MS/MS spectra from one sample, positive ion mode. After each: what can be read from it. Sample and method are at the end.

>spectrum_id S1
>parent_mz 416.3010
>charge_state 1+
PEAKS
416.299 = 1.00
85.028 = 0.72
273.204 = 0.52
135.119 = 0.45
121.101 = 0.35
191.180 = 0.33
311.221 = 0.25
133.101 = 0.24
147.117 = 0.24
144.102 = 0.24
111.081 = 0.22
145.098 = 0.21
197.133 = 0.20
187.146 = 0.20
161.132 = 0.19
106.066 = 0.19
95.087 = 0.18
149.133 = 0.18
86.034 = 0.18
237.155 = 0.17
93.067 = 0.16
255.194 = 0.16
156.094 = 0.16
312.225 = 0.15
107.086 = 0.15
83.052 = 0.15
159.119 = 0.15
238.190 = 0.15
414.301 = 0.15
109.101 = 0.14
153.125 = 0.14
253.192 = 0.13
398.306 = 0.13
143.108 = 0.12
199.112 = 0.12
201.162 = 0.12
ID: Lipid: CAR 15:1;O2 (C22H41NO6, [M+H]+). Elutes at 2.5 min.
Assigned peaks: 85.028: C4H5O2+; 106.066: C7H8N+; 109.101: C8H13+; 111.081: C7H11O+; 121.101: C9H13+; 133.101: C10H13+; 144.102: C7H14NO2+; 147.117: C11H15+; 149.133: C11H17+; 156.094: C12H12+•; 161.132: C12H17+; 197.133: C15H17+; 199.112: C14H15O+; 255.194: C15H27O3+; 273.204: C15H29O4+; 311.221: C18H31O4+; 416.299: C22H42NO6+ (precursor)

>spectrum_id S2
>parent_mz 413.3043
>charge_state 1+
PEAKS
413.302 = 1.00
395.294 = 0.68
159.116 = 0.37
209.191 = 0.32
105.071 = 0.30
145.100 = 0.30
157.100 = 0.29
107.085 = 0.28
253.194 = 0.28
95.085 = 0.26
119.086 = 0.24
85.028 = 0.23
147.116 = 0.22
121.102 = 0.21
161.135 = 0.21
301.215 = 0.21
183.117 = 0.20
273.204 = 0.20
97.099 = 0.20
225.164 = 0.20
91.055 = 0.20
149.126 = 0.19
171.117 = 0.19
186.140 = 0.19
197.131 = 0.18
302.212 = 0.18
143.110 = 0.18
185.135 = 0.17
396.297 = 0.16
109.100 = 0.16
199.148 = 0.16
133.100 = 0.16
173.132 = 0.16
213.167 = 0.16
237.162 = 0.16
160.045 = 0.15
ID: Ion formula C27H41O3+; adduct and structure open. Elutes at 2.5 min.
Possible structures for C27H40O3 [M+H]+ (probability): Calcipotriol, C=C1C(=CC=C2CCCC3(C)C2CCC3C(C)C=CC(O)C2CC2)CC(O)CC1O 21%; C=C1C(=CC=C2CCCC3(C)C2CCC3C(C)C=C=CC(C)(C)O)CC(O)CC1O 7%; other 72%
Assigned peaks: 85.028: C4H5O2+; 95.085: C7H11+; 107.085: C8H11+; 119.086: C9H11+; 121.102: C9H13+; 133.100: C10H13+; 145.100: C11H13+; 147.116: C11H15+; 157.100: C12H13+; 159.116: C12H15+; 171.117: C13H15+; 173.132: C13H17+; 183.117: C14H15+; 186.140: C14H18+•; 197.131: C15H17+; 199.148: C15H19+; 225.164: C17H21+; 237.162: C18H21+; 253.194: C19H25+; 301.215: C20H29O2+; 395.294: C27H39O2+ (loss of H2O); 413.302: C27H41O3+ (precursor)

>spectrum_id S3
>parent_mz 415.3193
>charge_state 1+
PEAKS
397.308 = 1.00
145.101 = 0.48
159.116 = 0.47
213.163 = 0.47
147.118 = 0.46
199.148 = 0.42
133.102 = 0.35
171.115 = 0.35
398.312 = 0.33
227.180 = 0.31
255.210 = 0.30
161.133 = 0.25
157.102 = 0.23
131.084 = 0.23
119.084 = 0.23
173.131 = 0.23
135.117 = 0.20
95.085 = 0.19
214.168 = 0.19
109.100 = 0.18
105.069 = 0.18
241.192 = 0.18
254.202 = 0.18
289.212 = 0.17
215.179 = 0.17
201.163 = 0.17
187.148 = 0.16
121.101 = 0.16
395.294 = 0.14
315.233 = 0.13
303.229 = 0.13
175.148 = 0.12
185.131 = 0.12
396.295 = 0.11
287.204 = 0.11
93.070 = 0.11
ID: C27H46O5, seen as [M+H-2H2O]+. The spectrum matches trihydroxycholestanoic acid, CC(CCCC(C)C1CCC2C3C(O)CC4CC(O)CCC4(C)C3CC(O)C12C)C(=O)O (MSI level 2). Elutes at 2.6 min.
Assigned peaks: 95.085: C7H11+; 105.069: C8H9+; 109.100: C8H13+; 121.101: C9H13+; 131.084: C10H11+; 135.117: C10H15+; 145.101: C11H13+; 157.102: C12H13+; 159.116: C12H15+; 161.133: C12H17+; 173.131: C13H17+; 175.148: C13H19+; 187.148: C14H19+; 199.148: C15H19+; 201.163: C15H21+; 213.163: C16H21+; 215.179: C16H23+; 227.180: C17H23+; 254.202: C19H26+•; 255.210: C19H27+; 303.229: C20H31O2+; 397.308: C27H41O2+ (loss of H2O)

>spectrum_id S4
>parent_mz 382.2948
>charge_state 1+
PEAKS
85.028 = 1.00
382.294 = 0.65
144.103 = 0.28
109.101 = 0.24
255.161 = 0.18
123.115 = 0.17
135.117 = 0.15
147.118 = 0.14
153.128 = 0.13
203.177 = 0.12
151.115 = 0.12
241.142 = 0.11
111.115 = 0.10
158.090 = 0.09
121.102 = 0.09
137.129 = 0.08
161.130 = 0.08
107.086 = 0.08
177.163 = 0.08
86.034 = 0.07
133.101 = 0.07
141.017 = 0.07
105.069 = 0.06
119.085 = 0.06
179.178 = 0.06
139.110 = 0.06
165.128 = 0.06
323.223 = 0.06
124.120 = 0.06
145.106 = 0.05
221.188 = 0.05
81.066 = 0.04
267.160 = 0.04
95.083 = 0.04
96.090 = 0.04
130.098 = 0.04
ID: Lipid: CAR 15:2 (C22H39NO4, [M+H]+). Elutes at 3.1 min.
Assigned peaks: 85.028: C4H5O2+; 105.069: C8H9+; 107.086: C8H11+; 109.101: C8H13+; 119.085: C9H11+; 133.101: C10H13+; 135.117: C10H15+; 141.017: C6H5O4+; 165.128: C11H17O+; 177.163: C13H21+; 241.142: C13H21O4+; 382.294: C22H40NO4+ (precursor)

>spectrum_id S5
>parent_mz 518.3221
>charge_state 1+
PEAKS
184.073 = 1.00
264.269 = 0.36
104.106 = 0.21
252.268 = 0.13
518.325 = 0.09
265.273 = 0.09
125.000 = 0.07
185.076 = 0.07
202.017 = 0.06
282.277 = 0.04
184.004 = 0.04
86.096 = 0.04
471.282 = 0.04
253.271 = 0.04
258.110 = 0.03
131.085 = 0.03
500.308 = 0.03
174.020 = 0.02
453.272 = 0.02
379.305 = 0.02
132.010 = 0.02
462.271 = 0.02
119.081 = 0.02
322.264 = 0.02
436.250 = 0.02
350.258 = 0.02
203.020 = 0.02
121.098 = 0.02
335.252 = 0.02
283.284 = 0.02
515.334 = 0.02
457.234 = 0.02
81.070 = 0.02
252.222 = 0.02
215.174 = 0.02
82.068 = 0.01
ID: Level 3: LPC 18:3 | C26H48NO7P | [M+H]+. Elutes at 3.1 min.
Assigned peaks: 104.106: C5H14NO+; 125.000: C2H6O4P+; 184.073: C5H15NO4P+; 252.268: C17H34N+; 264.269: C18H34N+; 282.277: C18H36NO+; 518.325: C26H49NO7P+ (precursor)

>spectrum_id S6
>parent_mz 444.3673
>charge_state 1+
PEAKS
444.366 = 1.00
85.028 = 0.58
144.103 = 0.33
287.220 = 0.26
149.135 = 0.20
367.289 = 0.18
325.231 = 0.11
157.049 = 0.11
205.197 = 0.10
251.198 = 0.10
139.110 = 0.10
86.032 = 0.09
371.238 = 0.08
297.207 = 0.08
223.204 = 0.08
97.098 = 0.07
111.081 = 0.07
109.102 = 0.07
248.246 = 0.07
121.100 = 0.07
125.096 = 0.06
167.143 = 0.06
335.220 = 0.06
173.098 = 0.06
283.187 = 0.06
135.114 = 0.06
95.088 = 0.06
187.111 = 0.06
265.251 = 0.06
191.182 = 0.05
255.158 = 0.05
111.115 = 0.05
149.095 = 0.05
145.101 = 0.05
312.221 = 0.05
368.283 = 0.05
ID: Fragments are those of a acylcarnitine. Mass fits CAR 18:0;O, C25H49NO5, as [M+H]+. Elutes at 3.2 min.
Assigned peaks: 85.028: C4H5O2+; 111.081: C7H11O+; 121.100: C9H13+; 125.096: C8H13O+; 144.103: C7H14NO2+; 145.101: C11H13+; 149.095: C10H13O+; 157.049: C7H9O4+; 167.143: C11H19O+; 187.111: C13H15O+; 223.204: C15H27O+; 265.251: C18H33O+; 287.220: C16H31O4+; 444.366: C25H50NO5+ (precursor)

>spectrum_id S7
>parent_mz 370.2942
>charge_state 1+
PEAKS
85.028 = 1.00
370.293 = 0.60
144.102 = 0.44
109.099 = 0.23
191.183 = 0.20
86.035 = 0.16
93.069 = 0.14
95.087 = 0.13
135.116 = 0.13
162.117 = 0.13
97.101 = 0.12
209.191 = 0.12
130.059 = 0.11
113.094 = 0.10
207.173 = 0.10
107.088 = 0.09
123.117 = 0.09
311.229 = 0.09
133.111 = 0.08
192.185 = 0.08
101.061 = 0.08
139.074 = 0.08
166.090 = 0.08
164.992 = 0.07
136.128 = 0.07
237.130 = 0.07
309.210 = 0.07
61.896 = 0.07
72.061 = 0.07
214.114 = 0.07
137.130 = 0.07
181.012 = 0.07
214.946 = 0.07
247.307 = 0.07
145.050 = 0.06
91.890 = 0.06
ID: Ion formula C21H40NO4+; adduct and structure open. Elutes at 3.3 min.
Assigned peaks: 85.028: C4H5O2+; 93.069: C7H9+; 97.101: C7H13+; 123.117: C9H15+; 135.116: C10H15+; 139.074: C8H11O2+; 144.102: C7H14NO2+; 209.191: C14H25O+; 370.293: C21H40NO4+ (precursor)

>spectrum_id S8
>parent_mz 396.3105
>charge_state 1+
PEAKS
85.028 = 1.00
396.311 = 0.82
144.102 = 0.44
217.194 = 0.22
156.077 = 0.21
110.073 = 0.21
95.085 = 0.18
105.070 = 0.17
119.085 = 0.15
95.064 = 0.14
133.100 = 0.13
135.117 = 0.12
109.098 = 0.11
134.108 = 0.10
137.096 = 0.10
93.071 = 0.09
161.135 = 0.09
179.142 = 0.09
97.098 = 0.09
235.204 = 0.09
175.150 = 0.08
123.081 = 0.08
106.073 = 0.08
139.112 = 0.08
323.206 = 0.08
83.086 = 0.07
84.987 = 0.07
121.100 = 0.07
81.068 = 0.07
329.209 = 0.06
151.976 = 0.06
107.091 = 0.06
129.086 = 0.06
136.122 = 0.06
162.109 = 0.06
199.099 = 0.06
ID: Ion formula C23H42NO4+; adduct and structure open. Elutes at 3.5 min.
Assigned peaks: 83.086: C6H11+; 85.028: C4H5O2+; 95.085: C7H11+; 105.070: C8H9+; 119.085: C9H11+; 123.081: C8H11O+; 133.100: C10H13+; 135.117: C10H15+; 137.096: C9H13O+; 139.112: C9H15O+; 144.102: C7H14NO2+; 179.142: C12H19O+; 217.194: C16H25+; 235.204: C16H27O+; 396.311: C23H42NO4+ (precursor)

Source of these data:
Species: Mus musculus
Mass spectrometer: impact
Study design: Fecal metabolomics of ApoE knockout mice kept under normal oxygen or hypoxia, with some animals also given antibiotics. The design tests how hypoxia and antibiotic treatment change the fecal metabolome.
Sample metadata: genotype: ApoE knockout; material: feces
Data set: ApoE-Knockout Mice Hypoxia Antibiotics
Accession: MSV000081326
